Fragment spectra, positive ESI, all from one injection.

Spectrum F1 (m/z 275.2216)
55.055	31	C4H7+
67.054	43	C5H7+
69.070	58	C5H9+
71.049	25	C4H7O+
71.086	23	C5H11+
81.070	91	C6H9+ (loss of C9H22O4)
83.085	44	C6H11+ (loss of C9H20O4)
91.054	21	C7H7+ (loss of C8H24O4)
93.070	33	C7H9+ (loss of C8H22O4)
95.085	100	C7H11+ (loss of C8H20O4)
97.065	24	C6H9O+ (loss of C9H22O3)
97.101	43	C7H13+ (loss of C8H18O4)
99.044	24	C5H7O2+ (loss of C10H24O2)
99.080	21	C6H11O+ (loss of C9H20O3)
105.070	43	C8H9+ (loss of C7H22O4)
107.085	44	C8H11+ (loss of C7H20O4)
109.065	20	C7H9O+ (loss of C8H22O3)
109.101	65	C8H13+ (loss of C7H18O4)
119.085	55	C9H11+ (loss of C6H20O4)
121.101	36
123.081	25	C8H11O+ (loss of C7H20O3)
123.117	34	C9H15+ (loss of C6H16O4)
131.086	22	C10H11+ (loss of C5H20O4)
133.101	57	C10H13+ (loss of C5H18O4)
137.096	24	C9H13O+ (loss of C6H18O3)
145.101	26	C11H13+ (loss of C4H18O4)
147.117	64	C11H15+ (loss of C4H16O4)
149.096	35	C10H13O+ (loss of C5H18O3)
159.116	24	C12H15+ (loss of C3H16O4)
161.132	22	C12H17+ (loss of C3H14O4)
163.112	20
189.128	26
203.179	55	C15H23+ (loss of H8O4)
211.206	74	C14H27O+ (loss of CH2O2 + H2O)
221.190	32	C15H25O+ (loss of 3 H2O)
257.190	40
C15H31O4+; most likely C15H30O4 as [M+H]+. No structure assigned. RT 326 s.

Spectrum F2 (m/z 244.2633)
55.055	1	C4H7+ (loss of C11H27NO)
56.965	1
57.034	1
57.070	13	C4H9+ (loss of C11H25NO)
59.049	1	C3H7O+ (loss of C12H27N)
62.060	19	C2H8NO+ (loss of C13H26)
67.054	1	C5H7+ (loss of C10H27NO)
69.070	1	C5H9+ (loss of C10H25NO)
71.049	1	C4H7O+ (loss of C11H27N)
71.086	11	C5H11+ (loss of C10H23NO)
81.070	1	C6H9+ (loss of C9H25NO)
83.085	2	C6H11+ (loss of C9H23NO)
85.101	6	C6H13+ (loss of C9H21NO)
95.085	1	C7H11+ (loss of C8H23NO)
97.101	4	C7H13+ (loss of C8H21NO)
99.080	1
107.085	1
109.101	1
111.080	1
121.101	1
125.096	4
129.091	1
135.080	1
153.091	1
163.148	1
171.101	1
180.175	1
189.112	4
200.088	1
226.180	5
227.127	1
227.182	1
244.263	100	C15H34NO+ precursor
C15H34NO+; most likely C15H33NO as [M+H]+. No structure assigned. RT 318 s.
Structure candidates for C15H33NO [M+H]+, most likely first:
- 2-(tridecan-2-ylamino)ethanol, CCCCCCCCCCCC(C)NCCO, p=0.23
- something else, p=0.77

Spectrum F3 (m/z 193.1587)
59.049	4	C3H7O+ (loss of C10H14)
69.070	1
81.070	5	C6H9+ (loss of C7H12O)
91.054	2
93.070	47	C7H9+ (loss of C6H12O)
94.073	2
95.085	3
105.070	7	C8H9+ (loss of C5H12O)
107.085	8	C8H11+ (loss of C5H10O)
109.065	1
109.101	1
119.085	9	C9H11+ (loss of C4H10O)
133.065	7
133.101	9	C10H13+ (loss of C3H8O)
135.044	2
135.081	2
135.117	100	C10H15+ (loss of C3H6O)
136.120	6
137.096	2
147.117	5	C11H15+ (loss of C2H6O)
151.112	1
153.055	1
161.060	15
162.063	1
175.113	2
175.148	29	C13H19+ (loss of H2O)
176.151	3
193.159	8	C13H21O+ precursor
Composition C13H21O+; not identified further. RT 312 s.

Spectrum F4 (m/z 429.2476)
55.055	17	C4H7+
67.054	14	C5H7+
69.034	8	C4H5O+
69.070	19	C5H9+
71.049	7	C4H7O+
79.054	10	C6H7+
81.070	28	C6H9+
83.049	10	C5H7O+
83.085	21	C6H11+
93.070	22	C7H9+
95.085	17	C7H11+
97.065	13	C6H9O+
97.101	71	C7H13+
99.044	11	C5H7O2+
107.085	26	C8H11+
109.101	8	C8H13+
111.080	7	C7H11O+
111.117	7	C8H15+
121.101	50
123.080	7	C8H11O+
125.096	86
135.080	11	C9H11O+
139.112	60	C9H15O+
143.107	8	C8H15O2+
149.096	12	C10H13O+
153.091	12	C9H13O2+
167.107	7	C10H15O2+
183.102	9	C10H15O3+
189.112	57	C9H17O4+
203.128	55	C10H19O4+
227.128	30	C12H19O4+
241.143	32	C13H21O4+ (loss of C9H16O4)
377.269	15
395.279	13
411.238	26	C22H35O7+ (loss of H2O)
429.249	100	C22H37O8+ precursor
Composition C22H37O8+; not identified further. RT 301 s.

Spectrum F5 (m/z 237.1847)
57.070	11	C4H9+ (loss of C11H16O2)
69.034	11	C4H5O+ (loss of C11H20O)
69.070	11	C5H9+ (loss of C10H16O2)
71.049	44	C4H7O+ (loss of C11H18O)
71.086	11	C5H11+ (loss of C10H14O2)
81.070	35	C6H9+ (loss of C9H16O2)
93.070	23	C7H9+ (loss of C8H16O2)
95.049	16	C6H7O+ (loss of C9H18O)
95.086	20	C7H11+ (loss of C8H14O2)
97.065	11	C6H9O+ (loss of C9H16O)
99.044	13	C5H7O2+ (loss of C10H18)
99.080	23	C6H11O+ (loss of C9H14O)
105.070	13	C8H9+ (loss of C7H16O2)
107.085	31	C8H11+ (loss of C7H14O2)
109.065	37	C7H9O+ (loss of C8H16O)
109.101	23	C8H13+ (loss of C7H12O2)
119.085	13	C9H11+ (loss of C6H14O2)
121.101	21
123.117	15	C9H15+ (loss of C6H10O2)
125.096	15
127.075	11	C7H11O2+ (loss of C8H14)
127.112	73	C8H15O+ (loss of C7H10O)
133.101	41	C10H13+ (loss of C5H12O2)
135.117	11	C10H15+ (loss of C5H10O2)
143.107	16	C8H15O2+ (loss of C7H10)
145.101	25
151.112	100	C10H15O+ (loss of C5H10O)
155.107	37	C9H15O2+ (loss of C6H10)
159.117	15	C12H15+ (loss of C3H10O2)
176.096	12
177.128	11	C12H17O+ (loss of C3H8O)
191.143	20	C13H19O+ (loss of C2H6O)
201.164	11	C15H21+ (loss of 2 H2O)
219.138	22
219.174	16	C15H23O+ (loss of H2O)
237.185	42	C15H25O2+ precursor
Composition C15H25O2+; not identified further. RT 310 s.

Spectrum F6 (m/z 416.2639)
55.055	14	C4H7+
67.054	9	C5H7+
71.049	10	C4H7O+
81.070	11	C6H9+
83.049	8	C5H7O+
83.085	15	C6H11+
85.065	16	C5H9O+
93.070	9	C7H9+
95.085	10	C7H11+
97.101	21	C7H13+
99.044	73	C5H7O2+
101.060	31	C5H9O2+
107.086	13	C8H11+
109.101	12	C8H13+
113.060	21	C6H9O2+
125.096	30
129.054	11	C6H9O3+
133.101	25	C10H13+
147.117	11	C11H15+
151.112	8	C10H15O+
157.101	8	C12H13+
165.127	8	C11H17O+
167.070	60	C9H11O3+
173.060	11	C11H9O2+
175.112	33	C12H15O+
181.049	32	C9H9O4+
189.112	25	C9H17O4+
193.122	55	C12H17O2+
211.133	100	C12H19O3+
212.136	9
227.128	19	C12H19O4+ (loss of C9H19NO3)
229.143	7	C12H21O4+ (loss of C9H17NO3)
233.081	8
245.138	11	C12H21O5+ (loss of C9H17NO2)
387.145	8
399.239	12
C21H38NO7+; most likely C21H34O7 as [M+NH4]+. No structure assigned. RT 306 s.

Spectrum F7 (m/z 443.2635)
55.055	18	C4H7+
59.049	83	C3H7O+
71.049	29	C4H7O+
81.070	25	C6H9+
83.049	29	C5H7O+
85.065	16	C5H9O+
93.070	29	C7H9+
95.049	21	C6H7O+
95.085	35	C7H11+
97.065	16	C6H9O+
97.101	27	C7H13+
99.044	39	C5H7O2+
107.086	35	C8H11+
109.065	23	C7H9O+
109.101	22	C8H13+
111.081	16	C7H11O+
119.085	18	C9H11+
121.101	19
123.080	16	C8H11O+
125.096	59
127.075	16	C7H11O2+
127.112	18	C8H15O+
133.101	19	C10H13+
135.117	28	C10H15+
145.101	20	C11H13+
149.096	16	C10H13O+
153.091	17	C9H13O2+
163.075	25	C10H11O2+
163.112	53	C11H15O+
165.091	17	C10H13O2+
181.122	18	C11H17O2+
209.117	21	C12H17O3+
217.143	100	C11H21O4+
227.128	89	C12H19O4+
283.153	32	C15H23O5+ (loss of C8H16O3)
425.254	36	C23H37O7+ (loss of H2O)
Ion formula probably C23H39O8+. RT 303 s.

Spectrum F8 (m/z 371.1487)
67.054	5	C5H7+
81.070	7	C6H9+
83.085	4	C6H11+
93.070	5	C7H9+
95.086	8	C7H11+
97.101	4	C7H13+
107.049	6	C7H7O+
107.085	8	C8H11+
109.065	4	C7H9O+
109.101	8	C8H13+
125.096	8
129.070	9	C10H9+
131.049	6	C9H7O+
137.060	10	C8H9O2+
149.060	16	C9H9O2+
151.075	7	C9H11O2+
157.065	19	C11H9O+
161.060	8	C10H9O2+
163.075	10	C10H11O2+
167.070	33	C9H11O3+
167.106	9	C10H15O2+
174.067	4
177.055	57	C10H9O3+ (loss of C11H14O3)
178.058	4
181.049	23	C9H9O4+ (loss of C12H14O2)
185.060	6	C12H9O2+ (loss of C9H14O4)
189.091	32	C12H13O2+ (loss of C9H10O4)
189.111	4	C9H17O4+ (loss of C12H6O2)
217.086	24	C13H13O3+ (loss of C8H10O3)
261.091	8	C18H13O2+ (loss of C3H10O4)
293.116	10	C19H17O3+ (loss of C2H6O3)
321.112	15	C20H17O4+ (loss of CH6O2)
322.118	6
339.122	9	C20H19O5+ (loss of CH4O)
353.138	5	C21H21O5+ (loss of H2O)
371.148	100	C21H23O6+ precursor
Composition C21H23O6+; not identified further. RT 312 s.

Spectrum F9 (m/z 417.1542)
55.055	3
71.049	6	C4H7O+
81.070	4
83.049	3
83.085	4
85.065	3
93.070	5	C7H9+
95.086	4
97.101	5	C7H13+
99.044	19	C5H7O2+
101.060	4
107.049	5	C7H7O+
107.086	4
109.065	3
109.101	4
111.080	3
121.101	3
123.080	3
125.096	9
126.099	3
145.065	3
149.096	3
167.070	100	C9H11O3+
168.074	6
173.060	18	C11H9O2+
181.049	45	C9H9O4+
182.053	3
189.112	5	C9H17O4+
190.115	3
191.070	9	C11H11O3+
205.086	6	C12H13O3+
227.127	3
233.081	10	C13H13O4+ (loss of C9H12O4)
235.096	6	C13H15O4+ (loss of C9H10O4)
387.143	13	C21H23O7+ (loss of CH2O)
417.154	30	C22H25O8+ precursor
Composition C22H25O8+; not identified further. RT 297 s.

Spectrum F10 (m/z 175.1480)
55.055	1	C4H7+ (loss of C9H12)
69.033	1
69.070	3	C5H9+ (loss of C8H10)
79.054	1
81.070	29	C6H9+ (loss of C7H10)
82.073	1
83.085	2	C6H11+ (loss of C7H8)
87.044	3
88.021	2
91.054	2	C7H7+ (loss of C6H12)
93.070	4	C7H9+ (loss of C6H10)
95.085	9	C7H11+ (loss of C6H8)
105.070	13	C8H9+ (loss of C5H10)
106.073	1
107.085	8	C8H11+ (loss of C5H8)
111.080	1
115.076	1
119.085	32	C9H11+ (loss of C4H8)
120.089	2
121.101	1
130.032	1
131.085	1
133.101	19	C10H13+ (loss of C3H6)
134.060	1
134.105	1
135.044	1
135.080	1
139.075	1
146.109	1
147.080	1
147.117	7	C11H15+ (loss of C2H4)
157.086	1
157.101	2
160.124	1
173.133	1
175.148	100	C13H19+ precursor
Composition C13H19+; not identified further. RT 313 s.
Structure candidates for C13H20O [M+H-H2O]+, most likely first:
- 2,5,5-trimethyl-1,3,6,7-tetrahydronaphthalen-2-ol, CC1(O)CC=C2C(=CCCC2(C)C)C1, p=0.12
- CC1=CC2=CC(O)CC(C)(C)C2CC1 (in silico), p=0.03
- something else, p=0.85

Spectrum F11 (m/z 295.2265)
67.054	26	C5H7+
69.034	19	C4H5O+
69.070	27	C5H9+
71.049	18	C4H7O+
71.086	24	C5H11+
81.070	48	C6H9+
83.085	25	C6H11+
85.065	19	C5H9O+
93.070	36	C7H9+
95.085	51	C7H11+
99.044	31	C5H7O2+ (loss of C13H24O)
99.080	41	C6H11O+ (loss of C12H20O2)
107.085	43	C8H11+ (loss of C10H20O3)
109.065	17	C7H9O+ (loss of C11H22O2)
109.101	32	C8H13+ (loss of C10H18O3)
111.080	23	C7H11O+ (loss of C11H20O2)
119.085	23	C9H11+ (loss of C9H20O3)
121.101	50
123.080	26	C8H11O+ (loss of C10H20O2)
125.060	19	C7H9O2+ (loss of C11H22O)
125.096	100
127.112	23	C8H15O+ (loss of C10H16O2)
133.101	23	C10H13+ (loss of C8H18O3)
135.117	37	C10H15+ (loss of C8H16O3)
147.117	17	C11H15+ (loss of C7H16O3)
149.133	29	C11H17+ (loss of C7H14O3)
151.112	26	C10H15O+ (loss of C8H16O2)
161.132	18	C12H17+ (loss of C6H14O3)
163.111	18	C11H15O+ (loss of C7H16O2)
177.164	30	C13H21+ (loss of C5H10O3)
209.117	68	C12H17O3+ (loss of C6H14)
211.075	32
259.206	27	C18H27O+ (loss of 2 H2O)
277.180	30
277.216	86	C18H29O2+ (loss of H2O)
295.227	31	C18H31O3+ precursor
Composition C18H31O3+; not identified further. RT 314 s.

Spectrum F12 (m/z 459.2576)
55.055	8	C4H7+
59.049	16	C3H7O+
67.054	11	C5H7+
71.049	12	C4H7O+
81.070	15	C6H9+
83.049	9	C5H7O+
83.085	9	C6H11+
91.054	9	C7H7+
93.070	15	C7H9+
95.049	9	C6H7O+
95.085	13	C7H11+
97.101	21	C7H13+
99.044	21	C5H7O2+
105.070	8	C8H9+
107.085	26	C8H11+
109.065	10	C7H9O+
109.101	27	C8H13+
121.101	10
123.081	9	C8H11O+
125.096	38
127.075	9	C7H11O2+
133.101	42	C10H13+
149.059	10	C9H9O2+
149.096	10	C10H13O+
151.112	32	C10H15O+
153.091	8	C9H13O2+
189.112	23	C9H17O4+
227.127	64	C12H19O4+
245.138	17	C12H21O5+
253.143	100	C14H21O4+
254.146	8
271.153	20	C14H23O5+ (loss of C9H16O4)
423.236	23	C23H35O7+ (loss of 2 H2O)
425.251	9
441.248	33	C23H37O8+ (loss of H2O)
441.301	8
Composition C23H39O9+; not identified further. RT 315 s.

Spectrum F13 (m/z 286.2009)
55.054	5	C4H7+
67.054	5	C5H7+
69.034	7	C4H5O+
69.070	4
71.049	4	C4H7O+
71.086	3
81.070	6	C6H9+
85.028	5	C4H5O2+
85.065	3
86.096	39	C5H12N+
93.070	10	C7H9+ (loss of C8H19NO4)
95.049	3
95.085	30	C7H11+ (loss of C8H17NO4)
97.065	3
97.101	4
99.044	3
99.080	5	C6H11O+ (loss of C9H17NO3)
101.060	7	C5H9O2+ (loss of C10H19NO2)
107.086	4	C8H11+ (loss of C7H17NO4)
109.065	3
109.101	17	C8H13+ (loss of C7H15NO4)
111.080	4
113.060	83	C6H9O2+ (loss of C9H19NO2)
119.085	15	C9H11+ (loss of C6H17NO4)
121.101	5
125.096	6
132.102	24	C6H14NO2+ (loss of C9H14O2)
137.096	22	C9H13O+ (loss of C6H15NO3)
155.107	100	C9H15O2+ (loss of C6H13NO2)
156.110	6
184.073	3
207.138	3
240.196	4
240.232	3
254.089	6
286.204	3	C15H28NO4+ precursor
Composition C15H28NO4+; not identified further. Likely class: Carboxylic acids and derivatives. RT 296 s.

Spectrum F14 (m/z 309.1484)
91.054	7	C7H7+
105.070	11	C8H9+
107.049	44	C7H7O+
117.070	6	C9H9+ (loss of C11H12O3)
119.049	5	C8H7O+ (loss of C12H14O2)
121.065	6	C8H9O+ (loss of C12H12O2)
129.070	5	C10H9+ (loss of C10H12O3)
131.049	12	C9H7O+ (loss of C11H14O2)
131.085	8	C10H11+ (loss of C10H10O3)
133.065	48	C9H9O+ (loss of C11H12O2)
137.060	57	C8H9O2+ (loss of C12H12O)
147.044	17	C9H7O2+ (loss of C11H14O)
147.080	19	C10H11O+ (loss of C10H10O2)
149.060	8	C9H9O2+ (loss of C11H12O)
157.065	11	C11H9O+ (loss of C9H12O2)
157.101	7	C12H13+ (loss of C8H8O3)
161.059	36	C10H9O2+ (loss of C10H12O)
162.067	58	C10H10O2+•
163.075	15	C10H11O2+ (loss of C10H10O)
171.080	9	C12H11O+ (loss of C8H10O2)
175.075	9	C11H11O2+ (loss of C9H10O)
185.096	21	C13H13O+ (loss of C7H8O2)
187.075	6	C12H11O2+ (loss of C8H10O)
189.091	5	C12H13O2+ (loss of C8H8O)
201.091	7	C13H13O2+ (loss of C7H8O)
207.080	8	C15H11O+ (loss of C5H10O2)
213.091	5	C14H13O2+ (loss of C6H8O)
215.106	6	C14H15O2+ (loss of C6H6O)
216.114	5
229.086	18	C14H13O3+ (loss of C6H8)
235.075	39	C16H11O2+ (loss of C4H10O)
249.128	12	C18H17O+ (loss of C2H4O2)
255.101	16	C16H15O3+ (loss of C4H6)
267.101	20	C17H15O3+ (loss of C3H6)
277.122	19	C19H17O2+ (loss of CH4O)
309.150	100	C20H21O3+ precursor
Composition C20H21O3+; not identified further. RT 317 s.

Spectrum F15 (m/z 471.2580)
55.054	3
67.054	4	C5H7+
71.049	3
79.054	4
81.070	7	C6H9+
83.049	3
83.085	5	C6H11+
93.070	6	C7H9+
95.085	10	C7H11+
97.101	13	C7H13+
99.044	5	C5H7O2+
107.085	10	C8H11+
109.065	3
109.101	6	C8H13+
111.080	3
119.085	4
121.101	6
125.096	23
133.101	3
135.080	4
135.117	14	C10H15+
137.132	6	C10H17+
143.107	3
145.101	7	C11H13+
163.112	24	C11H15O+
171.102	3
181.122	7	C11H17O2+
189.112	19	C9H17O4+
209.117	4
227.128	100	C12H19O4+
228.131	7
245.138	26	C12H21O5+
283.154	9	C15H23O5+ (loss of C9H16O4)
435.273	4
453.248	27	C24H37O8+ (loss of H2O)
454.250	4
Ion formula probably C24H39O9+. RT 316 s.

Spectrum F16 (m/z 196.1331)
67.054	1	C5H7+ (loss of C6H11NO2)
69.070	1	C5H9+ (loss of C6H9NO2)
71.086	2	C5H11+ (loss of C6H7NO2)
72.937	1
73.028	1	C3H5O2+ (loss of C8H13N)
80.049	8	C5H6N+ (loss of C6H12O2)
81.070	3	C6H9+ (loss of C5H9NO2)
85.065	2	C5H9O+ (loss of C6H9NO)
89.060	3
93.070	2	C7H9+ (loss of C4H9NO2)
94.065	9	C6H8N+ (loss of C5H10O2)
95.049	1	C6H7O+ (loss of C5H11NO)
95.085	2	C7H11+ (loss of C4H7NO2)
101.060	1	C5H9O2+ (loss of C6H9N)
107.085	2	C8H11+ (loss of C3H7NO2)
109.065	1	C7H9O+ (loss of C4H9NO)
109.101	2	C8H13+ (loss of C3H5NO2)
113.964	13
119.085	1	C9H11+ (loss of C2H7NO2)
121.101	1
125.060	1	C7H9O2+ (loss of C4H9N)
126.055	18	C6H8NO2+ (loss of C5H10)
131.974	10
133.101	1	C10H13+ (loss of CH5NO2)
135.117	1	C10H15+ (loss of CH3NO2)
137.060	1	C8H9O2+ (loss of C3H9N)
137.096	2	C9H13O+ (loss of C2H5NO)
150.128	15	C10H16N+ (loss of CH2O2)
151.039	2
151.112	1	C10H15O+ (loss of CH3NO)
154.990	6
155.106	1	C9H15O2+ (loss of C2H3N)
159.117	1
179.070	2
179.106	1	C11H15O2+ (loss of NH3)
196.133	100	C11H18NO2+ precursor
Composition C11H18NO2+; not identified further. RT 315 s.

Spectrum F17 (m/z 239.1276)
57.034	4
59.049	51	C3H7O+ (loss of C10H12O3)
67.054	3
71.086	3
81.070	6	C6H9+ (loss of C7H10O4)
85.028	4
85.065	4
89.060	14	C4H9O2+ (loss of C9H10O2)
93.070	4
95.049	6	C6H7O+ (loss of C7H12O3)
95.086	6	C7H11+ (loss of C6H8O4)
99.044	5	C5H7O2+ (loss of C8H12O2)
99.080	5	C6H11O+ (loss of C7H8O3)
105.033	80	C7H5O+ (loss of C6H14O3)
107.085	4	C8H11+ (loss of C5H8O4)
109.065	6	C7H9O+ (loss of C6H10O3)
109.101	6	C8H13+ (loss of C5H6O4)
111.080	4	C7H11O+ (loss of C6H8O3)
117.091	4
119.086	5	C9H11+ (loss of C4H8O4)
123.044	3
123.081	4	C8H11O+ (loss of C5H8O3)
133.086	6	C6H13O3+ (loss of C7H6O)
133.101	4	C10H13+ (loss of C3H6O4)
137.096	6	C9H13O+ (loss of C4H6O3)
153.091	8	C9H13O2+ (loss of C4H6O2)
163.075	100	C10H11O2+ (loss of C3H8O2)
164.079	6
175.112	4
178.123	33
179.107	5	C11H15O2+ (loss of C2H4O2)
179.126	7
203.106	4
221.118	7	C13H17O3+ (loss of H2O)
221.153	8
239.127	12	C13H19O4+ precursor
C13H19O4+; most likely C13H18O4 as [M+H]+. No structure assigned. Likely class: Benzene and substituted derivatives. RT 296 s.

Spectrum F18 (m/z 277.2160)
67.054	12	C5H7+
69.034	11	C4H5O+
69.070	39	C5H9+
71.049	10	C4H7O+
81.070	38	C6H9+ (loss of C12H20O2)
83.086	11	C6H11+ (loss of C12H18O2)
85.065	13	C5H9O+ (loss of C13H20O)
93.070	33	C7H9+ (loss of C11H20O2)
95.085	52	C7H11+ (loss of C11H18O2)
99.044	15	C5H7O2+ (loss of C13H22)
99.080	13	C6H11O+ (loss of C12H18O)
105.070	12	C8H9+ (loss of C10H20O2)
107.085	48	C8H11+ (loss of C10H18O2)
109.065	15	C7H9O+ (loss of C11H20O)
109.101	29	C8H13+ (loss of C10H16O2)
111.117	11	C8H15+ (loss of C10H14O2)
119.085	18	C9H11+ (loss of C9H18O2)
121.101	73
123.080	35	C8H11O+ (loss of C10H18O)
123.116	10	C9H15+ (loss of C9H14O2)
125.096	80
133.101	22	C10H13+ (loss of C8H16O2)
135.080	11	C9H11O+ (loss of C9H18O)
135.117	34	C10H15+ (loss of C8H14O2)
137.096	10	C9H13O+ (loss of C9H16O)
137.132	16	C10H17+ (loss of C8H12O2)
139.112	17	C9H15O+ (loss of C9H14O)
145.101	11	C11H13+ (loss of C7H16O2)
147.117	11	C11H15+ (loss of C7H14O2)
149.132	46	C11H17+ (loss of C7H12O2)
159.117	12	C12H15+ (loss of C6H14O2)
161.132	10	C12H17+ (loss of C6H12O2)
177.164	100	C13H21+ (loss of C5H8O2)
201.164	18	C15H21+ (loss of C3H8O2)
259.205	14	C18H27O+ (loss of H2O)
277.215	58	C18H29O2+ precursor
Composition C18H29O2+; not identified further. Likely class: Prenol lipids. RT 322 s.

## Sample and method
Source given for the study: built environment
Acquired on: Q Exactive
Method: C18 positive ESI Q Exactive Plus
Extract: 50% ethanol
Data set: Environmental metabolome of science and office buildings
Keywords: built environment
